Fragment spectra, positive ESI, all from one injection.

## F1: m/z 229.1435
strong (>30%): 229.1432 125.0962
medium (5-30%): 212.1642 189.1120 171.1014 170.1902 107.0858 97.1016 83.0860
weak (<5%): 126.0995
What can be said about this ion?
Composition C12H21O4+; not identified further. (p = 0.93). Elutes at 186 s.

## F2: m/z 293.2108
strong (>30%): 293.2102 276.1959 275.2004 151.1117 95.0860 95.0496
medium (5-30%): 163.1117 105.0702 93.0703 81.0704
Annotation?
Composition C18H29O3+; not identified further. (p = 1.00). Elutes at 186 s.

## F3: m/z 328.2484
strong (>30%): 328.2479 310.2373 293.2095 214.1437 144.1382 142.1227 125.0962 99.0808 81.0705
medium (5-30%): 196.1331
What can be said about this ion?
Composition C18H34NO4+; not identified further. (p = 0.98). Elutes at 187 s.

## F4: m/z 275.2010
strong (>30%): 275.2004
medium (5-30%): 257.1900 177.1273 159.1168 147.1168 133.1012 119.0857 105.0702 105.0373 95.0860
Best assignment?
Composition C18H27O2+; not identified further. May be an in-source fragment. (p = 1.00). Elutes at 190 s.

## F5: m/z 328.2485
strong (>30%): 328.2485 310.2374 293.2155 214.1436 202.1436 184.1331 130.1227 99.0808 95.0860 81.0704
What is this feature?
Composition C18H34NO4+; not identified further. (p = 0.99). Elutes at 193 s.

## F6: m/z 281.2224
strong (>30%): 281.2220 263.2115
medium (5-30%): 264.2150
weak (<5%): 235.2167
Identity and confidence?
C16H29N2O2+; most likely C16H28N2O2 as [M+H]+. No structure assigned. (p = 0.98). Elutes at 193 s.

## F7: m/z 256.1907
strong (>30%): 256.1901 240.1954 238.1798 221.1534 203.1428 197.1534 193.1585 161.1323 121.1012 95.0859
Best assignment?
Composition C14H26NO3+; not identified further. (p = 1.00). Elutes at 194 s.

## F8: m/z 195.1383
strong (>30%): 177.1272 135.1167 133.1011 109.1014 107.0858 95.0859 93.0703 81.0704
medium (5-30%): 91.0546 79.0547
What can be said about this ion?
Composition C12H19O2+; not identified further. (p = 1.00). Elutes at 194 s.

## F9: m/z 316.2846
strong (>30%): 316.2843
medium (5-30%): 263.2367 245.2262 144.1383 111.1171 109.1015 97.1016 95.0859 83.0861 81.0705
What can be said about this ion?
Composition C18H38NO3+; not identified further. (p = 1.00). Elutes at 196 s.

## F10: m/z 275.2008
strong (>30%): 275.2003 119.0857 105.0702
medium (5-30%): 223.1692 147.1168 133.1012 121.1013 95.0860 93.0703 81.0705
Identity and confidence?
Composition C18H27O2+; not identified further. (p = 1.00). Elutes at 196 s.

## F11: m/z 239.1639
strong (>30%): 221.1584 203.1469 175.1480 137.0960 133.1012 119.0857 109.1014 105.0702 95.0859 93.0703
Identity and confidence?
Composition C14H23O3+; not identified further. (p = 1.00). Elutes at 197 s.

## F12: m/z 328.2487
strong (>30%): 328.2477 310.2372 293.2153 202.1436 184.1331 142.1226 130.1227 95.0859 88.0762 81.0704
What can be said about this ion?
Composition C18H34NO4+; not identified further. (p = 0.99). Elutes at 198 s.

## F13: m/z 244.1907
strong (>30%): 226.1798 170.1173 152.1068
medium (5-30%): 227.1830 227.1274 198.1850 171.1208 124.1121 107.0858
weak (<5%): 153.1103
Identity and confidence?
C13H26NO3+; most likely C13H25NO3 as [M+H]+. No structure assigned. (p = 0.99). Elutes at 200 s.
Possible structures for C13H25NO3 [M+H]+ (probability): CC(C)CNC(=O)CCCCCCCC(=O)O (in silico) (15%) | 9-(butylamino)-9-oxononanoic acid, CCCCNC(=O)CCCCCCCC(=O)O (12%) | CCC(C)NC(=O)CCCCCCCC(=O)O (in silico) (3%) | other (70%)

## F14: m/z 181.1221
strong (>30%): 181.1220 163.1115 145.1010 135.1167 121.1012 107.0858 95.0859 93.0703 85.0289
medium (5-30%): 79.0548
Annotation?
Composition C11H17O2+; not identified further. This ion alone may not settle the call. (p = 0.96). Elutes at 201 s.

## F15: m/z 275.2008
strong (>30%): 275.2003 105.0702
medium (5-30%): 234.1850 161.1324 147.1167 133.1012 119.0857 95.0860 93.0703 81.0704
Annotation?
Composition C18H27O2+; not identified further. Class: Fatty Acyls. May be an in-source fragment. (p = 1.00). Elutes at 202 s.

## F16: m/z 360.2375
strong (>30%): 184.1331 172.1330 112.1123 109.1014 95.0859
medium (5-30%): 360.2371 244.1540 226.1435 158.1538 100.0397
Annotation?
C18H34NO6+; most likely C18H33NO6 as [M+H]+. No structure assigned. (p = 0.94). Elutes at 202 s.

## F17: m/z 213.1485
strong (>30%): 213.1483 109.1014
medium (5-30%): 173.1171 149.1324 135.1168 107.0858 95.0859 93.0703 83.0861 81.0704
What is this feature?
Composition C12H21O3+; not identified further. (p = 1.00). Elutes at 203 s.

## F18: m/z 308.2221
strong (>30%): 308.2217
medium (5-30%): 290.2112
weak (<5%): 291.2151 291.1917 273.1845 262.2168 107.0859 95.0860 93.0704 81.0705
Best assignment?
Composition C18H30NO3+; not identified further. (p = 0.99). Elutes at 204 s.

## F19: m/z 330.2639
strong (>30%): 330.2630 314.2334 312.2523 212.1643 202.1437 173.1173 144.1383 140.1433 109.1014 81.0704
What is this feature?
Composition C18H36NO4+; not identified further. (p = 1.00). Elutes at 204 s.

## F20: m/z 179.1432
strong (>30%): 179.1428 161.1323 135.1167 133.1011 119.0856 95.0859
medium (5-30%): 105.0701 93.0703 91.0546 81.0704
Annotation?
Composition C12H19O+; not identified further. (p = 1.00). Elutes at 205 s.

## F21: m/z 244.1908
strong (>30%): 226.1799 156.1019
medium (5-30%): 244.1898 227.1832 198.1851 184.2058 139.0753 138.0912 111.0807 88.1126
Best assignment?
C13H26NO3+; most likely C13H25NO3 as [M+H]+. No structure assigned. (p = 0.99). Elutes at 207 s.
Possible structures for C13H25NO3 [M+H]+ (probability): CCC(C)CNC(=O)CCCCCCC(=O)O (in silico) (19%) | 8-oxo-8-(pentylamino)octanoic acid, CCCCCNC(=O)CCCCCCC(=O)O (13%) | other (68%)

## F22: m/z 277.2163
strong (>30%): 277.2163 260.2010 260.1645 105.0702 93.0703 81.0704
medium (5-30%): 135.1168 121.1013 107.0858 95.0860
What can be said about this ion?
Composition C18H29O2+; not identified further. (p = 1.00). Elutes at 208 s.

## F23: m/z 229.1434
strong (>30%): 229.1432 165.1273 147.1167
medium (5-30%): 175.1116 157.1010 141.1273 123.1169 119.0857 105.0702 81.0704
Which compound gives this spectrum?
Tentative: FA 12:2;O2 (C12H20O4, [M+H]+). The places of the oxygens and of any double bond are not determined. Elutes at 208 s.

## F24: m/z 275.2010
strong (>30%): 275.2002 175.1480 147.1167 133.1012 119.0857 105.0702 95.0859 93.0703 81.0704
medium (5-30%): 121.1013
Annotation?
The ion is best explained as C18H27O2+. Elutes at 209 s.

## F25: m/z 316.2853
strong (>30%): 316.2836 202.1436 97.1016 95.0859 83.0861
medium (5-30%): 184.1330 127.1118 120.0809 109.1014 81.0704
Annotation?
Composition C18H38NO3+; not identified further. (p = 0.97). Elutes at 209 s.

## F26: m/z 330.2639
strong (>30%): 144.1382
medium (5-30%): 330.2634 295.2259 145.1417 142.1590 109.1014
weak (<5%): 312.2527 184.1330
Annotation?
C18H36NO4+; most likely C18H35NO4 as [M+H]+. No structure assigned. (p = 0.88). Elutes at 209 s.

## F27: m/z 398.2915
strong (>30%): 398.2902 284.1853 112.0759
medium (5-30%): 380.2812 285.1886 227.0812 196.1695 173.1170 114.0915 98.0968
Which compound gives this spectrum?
Composition C22H40NO5+; not identified further. (p = 0.94). Elutes at 210 s.

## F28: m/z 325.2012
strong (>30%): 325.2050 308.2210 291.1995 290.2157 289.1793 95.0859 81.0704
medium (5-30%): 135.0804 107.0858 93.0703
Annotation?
Composition C18H29O5+; not identified further. (p = 0.99). Elutes at 210 s.

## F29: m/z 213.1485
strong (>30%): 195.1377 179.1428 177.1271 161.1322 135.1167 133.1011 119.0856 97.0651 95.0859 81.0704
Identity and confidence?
Composition C12H21O3+; not identified further. (p = 0.99). Elutes at 212 s.

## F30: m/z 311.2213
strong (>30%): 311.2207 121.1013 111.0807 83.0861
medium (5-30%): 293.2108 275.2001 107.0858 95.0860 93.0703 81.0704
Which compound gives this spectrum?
Composition C18H31O4+; not identified further. (p = 0.99). Elutes at 212 s.

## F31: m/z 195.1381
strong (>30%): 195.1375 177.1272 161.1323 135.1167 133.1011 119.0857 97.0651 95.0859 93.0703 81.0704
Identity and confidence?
Composition C12H19O2+; not identified further. (p = 1.00). Elutes at 212 s.

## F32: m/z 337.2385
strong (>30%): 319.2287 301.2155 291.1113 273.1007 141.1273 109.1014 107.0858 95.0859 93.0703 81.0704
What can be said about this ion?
The ion is best explained as C20H33O4+. Elutes at 213 s.

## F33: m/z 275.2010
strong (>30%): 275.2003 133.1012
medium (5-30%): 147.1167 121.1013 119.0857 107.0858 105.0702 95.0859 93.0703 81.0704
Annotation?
Composition C18H27O2+; not identified further. Class: Fatty Acyls. (p = 1.00). Elutes at 214 s.

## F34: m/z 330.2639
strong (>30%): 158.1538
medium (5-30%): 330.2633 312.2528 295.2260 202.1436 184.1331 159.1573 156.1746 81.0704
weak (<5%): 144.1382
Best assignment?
C18H36NO4+; most likely C18H35NO4 as [M+H]+. No structure assigned. (p = 0.84). Elutes at 215 s.

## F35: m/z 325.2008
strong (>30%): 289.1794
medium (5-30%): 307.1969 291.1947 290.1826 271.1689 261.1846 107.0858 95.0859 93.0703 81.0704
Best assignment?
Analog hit: FA 18:2;O3 | [M+H-H2O]+ | delta +13.9793 | +O -H2. Ion formula C18H29O5+. The link is tentative. Elutes at 216 s.

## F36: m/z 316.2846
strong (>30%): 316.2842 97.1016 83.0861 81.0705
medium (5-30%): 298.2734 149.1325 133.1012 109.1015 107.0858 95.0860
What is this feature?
Composition C18H38NO3+; not identified further. (p = 1.00). Elutes at 216 s.

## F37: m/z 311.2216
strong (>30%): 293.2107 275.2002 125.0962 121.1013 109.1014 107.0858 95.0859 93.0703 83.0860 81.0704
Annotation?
Composition C18H31O4+; not identified further. (p = 1.00). Elutes at 218 s.

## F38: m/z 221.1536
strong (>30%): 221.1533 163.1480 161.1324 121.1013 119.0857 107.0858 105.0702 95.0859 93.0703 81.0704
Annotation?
Composition C14H21O2+; not identified further. (p = 1.00). Elutes at 219 s.

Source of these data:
Study organism: Homo sapiens
Acquired on: Q Exactive
Preparation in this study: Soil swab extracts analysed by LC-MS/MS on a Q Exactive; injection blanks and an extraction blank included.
Run details: health: post rupture; material: soil beneath corpse left hip; treatment: corpse decomposition; time: 18 days since placement; setting: pine forest
Title: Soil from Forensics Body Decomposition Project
Keywords: Corpse, Swab, Decomposition
MassIVE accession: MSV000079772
